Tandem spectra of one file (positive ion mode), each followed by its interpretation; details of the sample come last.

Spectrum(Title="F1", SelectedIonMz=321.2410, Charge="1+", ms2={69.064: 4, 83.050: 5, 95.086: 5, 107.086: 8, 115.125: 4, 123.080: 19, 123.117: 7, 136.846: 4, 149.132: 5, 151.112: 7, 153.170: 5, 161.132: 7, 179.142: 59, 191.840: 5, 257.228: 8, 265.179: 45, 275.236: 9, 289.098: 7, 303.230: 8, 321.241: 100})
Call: Ion formula C20H33O3+; adduct and structure open. Observed at 593 s.
Peak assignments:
- 321.241 = precursor
- 303.230 = C20H31O2+ (H2O lost)
- 275.236 = C19H31O+ (CH2O2 lost)
- 265.179 = C16H25O3+ (C4H8 lost)
- 179.142 = C12H19O+ (C8H14O2 lost)
- 161.132 = C12H17+ (C8H16O3 lost)
- 151.112 = C10H15O+ (C10H18O2 lost)
- 149.132 = C11H17+ (C9H16O3 lost)
- 123.117 = C9H15+ (C11H18O3 lost)
- 123.080 = C8H11O+ (C12H22O2 lost)
- 107.086 = C8H11+
- 95.086 = C7H11+
- 83.050 = C5H7O+

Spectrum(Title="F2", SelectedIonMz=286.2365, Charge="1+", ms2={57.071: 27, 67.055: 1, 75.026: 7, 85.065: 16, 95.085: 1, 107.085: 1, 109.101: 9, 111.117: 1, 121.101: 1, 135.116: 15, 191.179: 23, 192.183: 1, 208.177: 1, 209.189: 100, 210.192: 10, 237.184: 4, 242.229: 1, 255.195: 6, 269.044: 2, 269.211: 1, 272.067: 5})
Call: Ion C16H32NO3+, likely [M+NH4]+ of C16H28O3; structure open. Observed at 595 s.
Peak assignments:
- 255.195 = C15H27O3+ (CH5N lost)
- 209.189 = C14H25O+ (C2H7NO2 lost)
- 191.179 = C14H23+ (C2H9NO3 lost)
- 135.116 = C10H15+ (C6H17NO3 lost)
- 109.101 = C8H13+ (C8H19NO3 lost)
- 85.065 = C5H9O+
- 57.071 = C4H9+

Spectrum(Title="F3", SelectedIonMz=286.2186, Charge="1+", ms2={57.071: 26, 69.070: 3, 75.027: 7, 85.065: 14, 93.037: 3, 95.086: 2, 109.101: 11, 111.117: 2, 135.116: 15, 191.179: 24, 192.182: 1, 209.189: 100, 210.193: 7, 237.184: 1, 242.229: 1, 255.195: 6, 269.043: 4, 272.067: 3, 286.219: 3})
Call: Precursor ion composition C16H32NOS+; no structure assigned. Observed at 599 s.
Peak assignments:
- 286.219 = precursor
- 209.189 = C14H25O+ (C2H7NS lost)
- 191.179 = C14H23+ (C2H9NOS lost)
- 135.116 = C10H15+ (C6H17NOS lost)
- 109.101 = C8H13+ (C8H19NOS lost)
- 85.065 = C5H9O+
- 75.027 = C3H7S+
- 57.071 = C4H9+

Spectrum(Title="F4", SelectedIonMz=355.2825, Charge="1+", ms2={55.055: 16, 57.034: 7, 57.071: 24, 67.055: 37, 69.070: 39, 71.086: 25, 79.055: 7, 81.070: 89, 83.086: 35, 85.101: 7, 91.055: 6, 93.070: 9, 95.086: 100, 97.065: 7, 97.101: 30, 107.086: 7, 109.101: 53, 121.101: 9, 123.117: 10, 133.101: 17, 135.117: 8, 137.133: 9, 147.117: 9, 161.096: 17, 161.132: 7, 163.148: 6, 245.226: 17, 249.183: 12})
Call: Ion C21H39O4+, likely [M+H]+ of C21H38O4; structure open. Class: Fatty Acyls. Observed at 602 s.
Peak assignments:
- 245.226 = C18H29+ (C3H10O4 lost)
- 163.148 = C12H19+ (C9H20O4 lost)
- 161.132 = C12H17+ (C9H22O4 lost)
- 161.096 = C11H13O+ (C10H26O3 lost)
- 147.117 = C11H15+
- 137.133 = C10H17+
- 135.117 = C10H15+
- 133.101 = C10H13+
- 123.117 = C9H15+
- 121.101 = C9H13+
- 109.101 = C8H13+
- 107.086 = C8H11+
- 97.101 = C7H13+
- 97.065 = C6H9O+
- 95.086 = C7H11+
- 93.070 = C7H9+
- 91.055 = C7H7+
- 85.101 = C6H13+
- 83.086 = C6H11+
- 81.070 = C6H9+
- 79.055 = C6H7+
- 71.086 = C5H11+
- 69.070 = C5H9+
- 67.055 = C5H7+
- 57.071 = C4H9+
- 57.034 = C3H5O+
- 55.055 = C4H7+

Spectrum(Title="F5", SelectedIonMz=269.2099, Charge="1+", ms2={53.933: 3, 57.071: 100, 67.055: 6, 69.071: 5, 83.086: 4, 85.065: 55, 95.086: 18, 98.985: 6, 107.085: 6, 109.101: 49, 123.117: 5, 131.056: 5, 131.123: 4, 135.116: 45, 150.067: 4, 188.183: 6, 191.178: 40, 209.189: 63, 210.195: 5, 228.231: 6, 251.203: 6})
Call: Ion formula C16H29O3+; adduct and structure open. Observed at 602 s.
Peak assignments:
- 209.189 = C14H25O+ (C2H4O2 lost)
- 191.178 = C14H23+ (C2H6O3 lost)
- 135.116 = C10H15+ (C6H14O3 lost)
- 123.117 = C9H15+ (C7H14O3 lost)
- 109.101 = C8H13+ (C8H16O3 lost)
- 107.085 = C8H11+ (C8H18O3 lost)
- 95.086 = C7H11+ (C9H18O3 lost)
- 85.065 = C5H9O+ (C11H20O2 lost)
- 69.071 = C5H9+
- 67.055 = C5H7+
- 57.071 = C4H9+

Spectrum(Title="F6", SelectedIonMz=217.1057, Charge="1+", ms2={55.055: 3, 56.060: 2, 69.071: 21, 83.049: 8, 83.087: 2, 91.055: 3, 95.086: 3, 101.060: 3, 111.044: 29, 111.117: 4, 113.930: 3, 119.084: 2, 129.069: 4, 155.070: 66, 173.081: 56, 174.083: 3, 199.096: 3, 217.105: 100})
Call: Unknown. Observed at 602 s.

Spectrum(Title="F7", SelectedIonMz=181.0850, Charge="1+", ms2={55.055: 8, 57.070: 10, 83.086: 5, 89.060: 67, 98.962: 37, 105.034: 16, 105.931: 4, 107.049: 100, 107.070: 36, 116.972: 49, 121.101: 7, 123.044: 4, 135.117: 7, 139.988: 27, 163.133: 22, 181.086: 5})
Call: Ion C10H13O3+, likely [M+H]+ of C10H12O3; structure open. Observed at 611 s.
Peak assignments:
- 181.086 = precursor
- 123.044 = C7H7O2+ (C3H6O lost)
- 107.049 = C7H7O+ (C3H6O2 lost)
- 105.034 = C7H5O+ (C3H8O2 lost)
- 89.060 = C4H9O2+ (C6H4O lost)
- 83.086 = C6H11+ (C4H2O3 lost)
- 57.070 = C4H9+ (C6H4O3 lost)
- 55.055 = C4H7+ (C6H6O3 lost)
Possible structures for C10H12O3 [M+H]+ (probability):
- Ethyl (R)-(-)-mandelate, CCOC(=O)C(O)c1ccccc1 (34%)
- 2-Phenyl-1,3-dioxolane-4-methanol, OCC1COC(c2ccccc2)O1 (15%)
- 2-Phenyl-1,3-dioxan-5-ol, OC1COC(c2ccccc2)OC1 (15%)
- other (36%)

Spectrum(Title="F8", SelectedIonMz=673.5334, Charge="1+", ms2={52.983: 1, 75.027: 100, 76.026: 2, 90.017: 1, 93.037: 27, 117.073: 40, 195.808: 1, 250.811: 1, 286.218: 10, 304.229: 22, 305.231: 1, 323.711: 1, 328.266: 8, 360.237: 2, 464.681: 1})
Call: No confident match or formula. Observed at 613 s.

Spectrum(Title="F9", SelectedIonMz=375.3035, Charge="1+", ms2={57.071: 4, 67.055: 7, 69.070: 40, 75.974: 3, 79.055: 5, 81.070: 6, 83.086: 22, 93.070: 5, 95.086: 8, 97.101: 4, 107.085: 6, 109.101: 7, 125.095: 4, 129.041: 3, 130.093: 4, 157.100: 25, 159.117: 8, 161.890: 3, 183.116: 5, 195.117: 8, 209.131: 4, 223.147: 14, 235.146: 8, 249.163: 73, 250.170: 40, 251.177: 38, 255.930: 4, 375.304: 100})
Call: Ion formula C28H39+; adduct and structure open. Observed at 614 s.
Peak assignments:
- 375.304 = precursor
- 250.170 = C19H22+•
- 249.163 = C19H21+ (C9H18 lost)
- 223.147 = C17H19+ (C11H20 lost)
- 209.131 = C16H17+ (C12H22 lost)
- 195.117 = C15H15+ (C13H24 lost)
- 183.116 = C14H15+ (C14H24 lost)
- 159.117 = C12H15+
- 157.100 = C12H13+
- 109.101 = C8H13+
- 107.085 = C8H11+
- 97.101 = C7H13+
- 95.086 = C7H11+
- 93.070 = C7H9+
- 83.086 = C6H11+
- 81.070 = C6H9+
- 79.055 = C6H7+
- 69.070 = C5H9+
- 67.055 = C5H7+
- 57.071 = C4H9+

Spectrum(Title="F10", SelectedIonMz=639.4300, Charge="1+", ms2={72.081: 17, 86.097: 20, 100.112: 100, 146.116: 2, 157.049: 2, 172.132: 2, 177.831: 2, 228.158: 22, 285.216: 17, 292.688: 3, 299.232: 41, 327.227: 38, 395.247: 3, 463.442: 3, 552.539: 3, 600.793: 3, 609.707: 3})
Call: Ion C33H59N4O8+, likely [M+H]+ of C33H58N4O8; structure open. Class: Peptidomimetics. Observed at 622 s.
Peak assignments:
- 327.227 = C17H31N2O4+
- 299.232 = C16H31N2O3+
- 285.216 = C15H29N2O3+
- 228.158 = C12H22NO3+
- 100.112 = C6H14N+
- 86.097 = C5H12N+
- 72.081 = C4H10N+
Possible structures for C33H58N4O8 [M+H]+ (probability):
- Sporidesmolide-I, CC(C)CC1N=C(O)C(C(C)C)N=C(O)C(C(C)C)OC(=O)C(CC(C)C)N(C)C(=O)C(C(C)C)N=C(O)C(C(C)C)OC1=O (30%)
- CC(C)CC1NC(=O)C(C(C)C)NC(=O)CC(C)COC(=O)C(CC(C)C)N(C)C(=O)C(C(C)C)NC(=O)C(C(C)C)OC1=O (15%)
- other (55%)

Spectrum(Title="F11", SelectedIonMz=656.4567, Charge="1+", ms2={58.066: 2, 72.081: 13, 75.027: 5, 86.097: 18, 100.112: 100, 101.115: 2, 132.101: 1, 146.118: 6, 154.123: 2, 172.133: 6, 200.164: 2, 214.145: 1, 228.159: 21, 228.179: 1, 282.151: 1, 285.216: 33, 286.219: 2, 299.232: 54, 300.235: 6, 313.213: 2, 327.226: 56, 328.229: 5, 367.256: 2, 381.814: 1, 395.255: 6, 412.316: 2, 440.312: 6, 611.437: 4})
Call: Ion C33H62N5O8+, likely [M+NH4]+ of C33H58N4O8; structure open. Class: Peptidomimetics. Observed at 625 s.
Peak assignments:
- 611.437 = C32H59N4O7+ (CH3NO lost)
- 440.312 = C23H42N3O5+
- 395.255 = C21H35N2O5+
- 299.232 = C16H31N2O3+
- 285.216 = C15H29N2O3+
- 228.159 = C12H22NO3+
- 172.133 = C9H18NO2+
- 146.118 = C7H16NO2+
- 100.112 = C6H14N+
- 86.097 = C5H12N+
- 72.081 = C4H10N+
Possible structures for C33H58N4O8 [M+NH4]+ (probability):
- CC(C)CC1NC(=O)C(C(C)C)NC(=O)CC(C)COC(=O)C(CC(C)C)N(C)C(=O)C(C(C)C)NC(=O)C(C(C)C)OC1=O (16%)
- Sporidesmolide-I, CC(C)CC1N=C(O)C(C(C)C)N=C(O)C(C(C)C)OC(=O)C(CC(C)C)N(C)C(=O)C(C(C)C)N=C(O)C(C(C)C)OC1=O (7%)
- other (77%)

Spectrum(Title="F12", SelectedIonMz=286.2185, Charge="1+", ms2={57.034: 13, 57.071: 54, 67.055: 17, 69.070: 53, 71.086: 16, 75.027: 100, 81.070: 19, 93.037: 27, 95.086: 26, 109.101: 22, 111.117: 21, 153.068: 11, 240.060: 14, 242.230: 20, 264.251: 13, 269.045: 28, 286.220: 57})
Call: Formula only (level 4): ion C16H32NOS+; adduct uncertain. Observed at 631 s.
Peak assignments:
- 286.220 = precursor
- 111.117 = C8H15+ (C8H17NOS lost)
- 109.101 = C8H13+ (C8H19NOS lost)
- 95.086 = C7H11+ (C9H21NOS lost)
- 93.037 = C3H9OS+ (C13H23N lost)
- 81.070 = C6H9+
- 75.027 = C3H7S+
- 71.086 = C5H11+
- 69.070 = C5H9+
- 67.055 = C5H7+
- 57.071 = C4H9+
- 57.034 = C3H5O+

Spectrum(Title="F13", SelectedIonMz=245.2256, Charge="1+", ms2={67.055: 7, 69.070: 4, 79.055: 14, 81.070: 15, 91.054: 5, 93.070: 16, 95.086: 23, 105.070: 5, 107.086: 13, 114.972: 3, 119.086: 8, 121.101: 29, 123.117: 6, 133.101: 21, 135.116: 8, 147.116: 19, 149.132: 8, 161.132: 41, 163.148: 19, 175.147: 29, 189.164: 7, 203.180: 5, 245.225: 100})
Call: Ion formula C18H29+; adduct and structure open. Observed at 634 s.
Peak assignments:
- 245.225 = precursor
- 203.180 = C15H23+ (C3H6 lost)
- 189.164 = C14H21+ (C4H8 lost)
- 175.147 = C13H19+ (C5H10 lost)
- 163.148 = C12H19+ (C6H10 lost)
- 161.132 = C12H17+ (C6H12 lost)
- 149.132 = C11H17+ (C7H12 lost)
- 147.116 = C11H15+ (C7H14 lost)
- 135.116 = C10H15+ (C8H14 lost)
- 133.101 = C10H13+ (C8H16 lost)
- 123.117 = C9H15+ (C9H14 lost)
- 121.101 = C9H13+ (C9H16 lost)
- 119.086 = C9H11+ (C9H18 lost)
- 107.086 = C8H11+ (C10H18 lost)
- 105.070 = C8H9+ (C10H20 lost)
- 95.086 = C7H11+ (C11H18 lost)
- 93.070 = C7H9+ (C11H20 lost)
- 91.054 = C7H7+ (C11H22 lost)
- 81.070 = C6H9+ (C12H20 lost)
- 79.055 = C6H7+ (C12H22 lost)
- 69.070 = C5H9+ (C13H20 lost)
- 67.055 = C5H7+ (C13H22 lost)

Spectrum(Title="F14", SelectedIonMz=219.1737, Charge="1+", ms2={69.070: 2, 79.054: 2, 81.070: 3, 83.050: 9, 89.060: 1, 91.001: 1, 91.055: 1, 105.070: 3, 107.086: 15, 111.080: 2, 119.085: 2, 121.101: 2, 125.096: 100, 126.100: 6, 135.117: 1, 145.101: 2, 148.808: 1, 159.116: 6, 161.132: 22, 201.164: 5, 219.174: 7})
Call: Ion C15H23O+, likely [M+H]+ of C15H22O; structure open. Observed at 636 s.
Peak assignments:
- 219.174 = precursor
- 201.164 = C15H21+ (H2O lost)
- 161.132 = C12H17+ (C3H6O lost)
- 159.116 = C12H15+ (C3H8O lost)
- 125.096 = C8H13O+ (C7H10 lost)
- 107.086 = C8H11+ (C7H12O lost)
- 83.050 = C5H7O+ (C10H16 lost)
Possible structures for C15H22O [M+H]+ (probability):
- Curlone, C=C1C=CC(C(C)CC(=O)C=C(C)C)CC1 (27%)
- other (73%)

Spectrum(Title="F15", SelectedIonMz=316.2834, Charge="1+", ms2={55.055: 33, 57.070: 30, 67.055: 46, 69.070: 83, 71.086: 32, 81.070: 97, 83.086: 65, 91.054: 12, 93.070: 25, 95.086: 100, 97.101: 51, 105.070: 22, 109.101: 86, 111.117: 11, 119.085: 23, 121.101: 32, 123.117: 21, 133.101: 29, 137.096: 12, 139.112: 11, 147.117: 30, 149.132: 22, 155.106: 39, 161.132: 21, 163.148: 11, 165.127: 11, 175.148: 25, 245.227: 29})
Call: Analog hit: MG 18:2 | [M+NH4]+ | delta -56.0262 | -C3H4O. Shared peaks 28, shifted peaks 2. Likely C18H34O3, observed as [M+NH4]+. The scaffold is a hypothesis. Observed at 647 s.
Peak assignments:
- 245.227 = C18H29+ (H9NO3 lost)
- 163.148 = C12H19+ (C6H19NO3 lost)
- 161.132 = C12H17+ (C6H21NO3 lost)
- 149.132 = C11H17+ (C7H21NO3 lost)
- 147.117 = C11H15+ (C7H23NO3 lost)
- 139.112 = C9H15O+ (C9H23NO2 lost)
- 133.101 = C10H13+ (C8H25NO3 lost)
- 123.117 = C9H15+ (C9H23NO3 lost)
- 121.101 = C9H13+ (C9H25NO3 lost)
- 119.085 = C9H11+ (C9H27NO3 lost)
- 111.117 = C8H15+
- 109.101 = C8H13+
- 105.070 = C8H9+
- 97.101 = C7H13+
- 95.086 = C7H11+
- 93.070 = C7H9+
- 91.054 = C7H7+
- 83.086 = C6H11+
- 81.070 = C6H9+
- 71.086 = C5H11+
- 55.055 = C4H7+

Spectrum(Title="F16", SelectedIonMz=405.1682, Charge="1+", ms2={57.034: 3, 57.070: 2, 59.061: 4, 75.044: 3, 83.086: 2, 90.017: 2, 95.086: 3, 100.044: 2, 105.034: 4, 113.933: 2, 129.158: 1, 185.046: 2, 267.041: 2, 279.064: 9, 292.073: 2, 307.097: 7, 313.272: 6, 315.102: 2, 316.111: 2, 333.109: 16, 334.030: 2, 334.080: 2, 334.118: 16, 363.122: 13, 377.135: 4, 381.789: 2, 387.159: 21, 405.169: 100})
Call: Ion formula C25H25O5+; adduct and structure open. Observed at 647 s.
Peak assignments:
- 405.169 = precursor
- 387.159 = C25H23O4+ (H2O lost)
- 363.122 = C22H19O5+ (C3H6 lost)
- 316.111 = C21H16O3+•
- 315.102 = C21H15O3+ (C4H10O2 lost)
- 307.097 = C19H15O4+ (C6H10O lost)
- 292.073 = C18H12O4+•
- 279.064 = C17H11O4+ (C8H14O lost)
- 105.034 = C7H5O+
- 95.086 = C7H11+
- 83.086 = C6H11+
- 75.044 = C3H7O2+
- 57.070 = C4H9+
- 57.034 = C3H5O+

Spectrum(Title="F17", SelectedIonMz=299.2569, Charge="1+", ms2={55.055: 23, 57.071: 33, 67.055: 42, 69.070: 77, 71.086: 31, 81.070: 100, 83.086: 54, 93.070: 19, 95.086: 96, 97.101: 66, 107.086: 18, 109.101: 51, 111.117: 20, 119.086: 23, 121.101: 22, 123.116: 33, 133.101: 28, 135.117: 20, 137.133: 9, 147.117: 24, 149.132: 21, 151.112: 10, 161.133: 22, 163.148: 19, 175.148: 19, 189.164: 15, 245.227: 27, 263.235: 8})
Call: Ion formula C18H35O3+; adduct and structure open. Observed at 648 s.
Peak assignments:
- 263.235 = C18H31O+ (2 H2O lost)
- 245.227 = C18H29+ (3 H2O lost)
- 163.148 = C12H19+ (C6H16O3 lost)
- 161.133 = C12H17+ (C6H18O3 lost)
- 151.112 = C10H15O+ (C8H20O2 lost)
- 149.132 = C11H17+ (C7H18O3 lost)
- 147.117 = C11H15+ (C7H20O3 lost)
- 137.133 = C10H17+ (C8H18O3 lost)
- 135.117 = C10H15+ (C8H20O3 lost)
- 133.101 = C10H13+ (C8H22O3 lost)
- 123.116 = C9H15+ (C9H20O3 lost)
- 121.101 = C9H13+ (C9H22O3 lost)
- 119.086 = C9H11+ (C9H24O3 lost)
- 111.117 = C8H15+ (C10H20O3 lost)
- 109.101 = C8H13+ (C10H22O3 lost)
- 107.086 = C8H11+ (C10H24O3 lost)
- 97.101 = C7H13+
- 95.086 = C7H11+
- 93.070 = C7H9+
- 83.086 = C6H11+
- 81.070 = C6H9+
- 71.086 = C5H11+
- 69.070 = C5H9+
- 67.055 = C5H7+
- 57.071 = C4H9+
- 55.055 = C4H7+

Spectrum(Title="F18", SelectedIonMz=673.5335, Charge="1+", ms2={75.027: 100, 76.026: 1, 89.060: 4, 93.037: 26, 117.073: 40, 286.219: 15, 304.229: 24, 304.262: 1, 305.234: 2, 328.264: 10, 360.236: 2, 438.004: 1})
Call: No annotation. Observed at 648 s.

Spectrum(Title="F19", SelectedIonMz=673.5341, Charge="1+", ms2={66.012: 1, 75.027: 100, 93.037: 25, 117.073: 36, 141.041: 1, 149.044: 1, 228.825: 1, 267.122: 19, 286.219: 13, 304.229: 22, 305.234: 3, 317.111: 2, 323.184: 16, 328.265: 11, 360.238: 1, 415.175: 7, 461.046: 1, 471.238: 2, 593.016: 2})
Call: No annotation. Observed at 659 s.

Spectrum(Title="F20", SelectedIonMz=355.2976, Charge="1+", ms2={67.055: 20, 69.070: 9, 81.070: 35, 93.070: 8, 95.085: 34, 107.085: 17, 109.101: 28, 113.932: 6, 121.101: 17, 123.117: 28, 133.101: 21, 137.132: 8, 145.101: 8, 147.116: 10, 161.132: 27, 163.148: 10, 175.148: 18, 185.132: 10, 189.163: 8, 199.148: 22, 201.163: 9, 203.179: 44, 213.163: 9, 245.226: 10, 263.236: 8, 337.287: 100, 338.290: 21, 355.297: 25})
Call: Ion formula C25H39O+; adduct and structure open. Observed at 665 s.
Peak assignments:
- 355.297 = precursor
- 337.287 = C25H37+ (H2O lost)
- 263.236 = C18H31O+ (C7H8 lost)
- 245.226 = C18H29+ (C7H10O lost)
- 213.163 = C16H21+ (C9H18O lost)
- 203.179 = C15H23+ (C10H16O lost)
- 201.163 = C15H21+ (C10H18O lost)
- 199.148 = C15H19+ (C10H20O lost)
- 189.163 = C14H21+ (C11H18O lost)
- 185.132 = C14H17+ (C11H22O lost)
- 175.148 = C13H19+ (C12H20O lost)
- 163.148 = C12H19+ (C13H20O lost)
- 161.132 = C12H17+ (C13H22O lost)
- 147.116 = C11H15+
- 145.101 = C11H13+
- 137.132 = C10H17+
- 133.101 = C10H13+
- 123.117 = C9H15+
- 121.101 = C9H13+
- 109.101 = C8H13+
- 107.085 = C8H11+
- 95.085 = C7H11+
- 93.070 = C7H9+
- 81.070 = C6H9+
- 69.070 = C5H9+
- 67.055 = C5H7+

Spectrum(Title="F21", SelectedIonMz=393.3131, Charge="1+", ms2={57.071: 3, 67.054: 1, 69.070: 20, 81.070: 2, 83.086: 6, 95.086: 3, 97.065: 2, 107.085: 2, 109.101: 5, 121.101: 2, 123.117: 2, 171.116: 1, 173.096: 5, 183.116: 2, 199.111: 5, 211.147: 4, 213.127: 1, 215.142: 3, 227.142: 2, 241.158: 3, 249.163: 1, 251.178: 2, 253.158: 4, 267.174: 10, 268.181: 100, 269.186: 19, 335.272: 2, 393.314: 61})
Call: Ion formula C28H41O+; adduct and structure open. Observed at 665 s.
Peak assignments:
- 393.314 = precursor
- 268.181 = C19H24O+•
- 267.174 = C19H23O+ (C9H18 lost)
- 253.158 = C18H21O+ (C10H20 lost)
- 199.111 = C14H15O+ (C14H26 lost)
- 173.096 = C12H13O+
- 109.101 = C8H13+
- 83.086 = C6H11+
- 69.070 = C5H9+

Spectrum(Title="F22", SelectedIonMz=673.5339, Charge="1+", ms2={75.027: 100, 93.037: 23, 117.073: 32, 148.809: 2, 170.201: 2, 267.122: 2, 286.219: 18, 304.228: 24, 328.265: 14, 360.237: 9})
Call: No confident match or formula. Observed at 670 s.

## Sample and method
Listed for the study as a whole: Bacteria, Fungi
Instrument: Q Exactive Plus
Sample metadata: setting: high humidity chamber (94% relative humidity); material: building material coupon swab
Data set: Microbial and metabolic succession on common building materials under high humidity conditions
Keywords: metabolomics, built environment
MassIVE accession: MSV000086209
